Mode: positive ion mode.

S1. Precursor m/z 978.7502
282.280 419 C18H36NO+
306.280 999 C20H36NO+
307.282 199
308.294 158 C20H38NO+
575.505 443 C37H67O4+
576.507 151
577.519 183 C37H69O4+
578.525 54
599.505 129 C39H67O4+
600.505 77
Interpretation: Likely formula C57H104NO9P ([M+H]+, ion C57H105NO9P+). Estimated probability 0.97. Eluted at 577 s.
Structure candidates for C57H104NO9P [M+H]+, most likely first: CCCCCC=CCC=CCCCCCCCC(=O)NCCOP(=O)(O)OCC(COC(=O)CCCCCCCCCCCCCCC)OC(=O)CCCCCCCC=CCC=CCCCCC, p=45% | CCCCCC=CCC=CCCCCCCCC(=O)NCCOP(=O)(O)OCC(COC(=O)CCCCCCCC=CCC=CCCCCC)OC(=O)CCCCCCCCCCCCCCC, p=25% | not listed, p=30%

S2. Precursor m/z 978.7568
282.279 358 C18H36NO+
283.284 98
306.279 999 C20H36NO+
307.281 243
308.293 184
575.506 551
576.510 191
577.517 218 C37H69O4+
578.524 70
599.503 219 C39H67O4+
Interpretation: Likely formula C57H104NO9P ([M+H]+, ion C57H105NO9P+). Estimated probability 0.97. Eluted at 600 s.
Structure candidates for C57H104NO9P [M+H]+, most likely first: CCCCCC=CCC=CCCCCCCCC(=O)NCCOP(=O)(O)OCC(COC(=O)CCCCCCCCCCCCCCC)OC(=O)CCCCCCCC=CCC=CCCCCC, p=45% | CCCCCC=CCC=CCCCCCCCC(=O)NCCOP(=O)(O)OCC(COC(=O)CCCCCCCC=CCC=CCCCCC)OC(=O)CCCCCCCCCCCCCCC, p=25% | not listed, p=30%

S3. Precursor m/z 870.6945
184.073 999 C5H15NO4P+
185.076 111
365.107 24
870.700 105 C50H97NO8P+ precursor
Interpretation: Fragments are those of a phosphatidylcholine. Mass fits PC 42:2, C50H96NO8P, as [M+H]+. Only the total of carbons and double bonds is known. Eluted at 601 s.

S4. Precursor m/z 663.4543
383.145 60
439.203 268 C26H32O4P+
440.204 82
495.266 999 C30H40O4P+ loss of C12H24
496.272 325
551.331 705 C34H48O4P+ loss of C8H16
552.334 269
607.391 468 C38H56O4P+ loss of C4H8
608.396 190
663.455 178 C42H64O4P+ precursor
Interpretation: C42H63O4P, seen as [M+H]+. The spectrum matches Tris(2,4-di-tert-butylphenyl)phosphate, CC(C)(C)c1ccc(OP(=O)(Oc2ccc(C(C)(C)C)cc2C(C)(C)C)Oc2ccc(C(C)(C)C)cc2C(C)(C)C)c(C(C)(C)C)c1 (MSI level 2). Eluted at 706 s.

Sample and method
Source given for the study: food fermentation metagenome
Mass spectrometer: maXis
Preparation in this study: Standard ethanol extraction; C18 reversed-phase UHPLC, Bruker maXis Impact QTOF, positive polarity LC-MS/MS.
Food category: Tea_leaf_presweetened_with_sugar
Extract: ethanol
Method: C18 RP-UHPLC, positive polarity, maXis Impact
Material: green tea with sugar
Study: GFOP - Food - Plate18 fermentedLQ
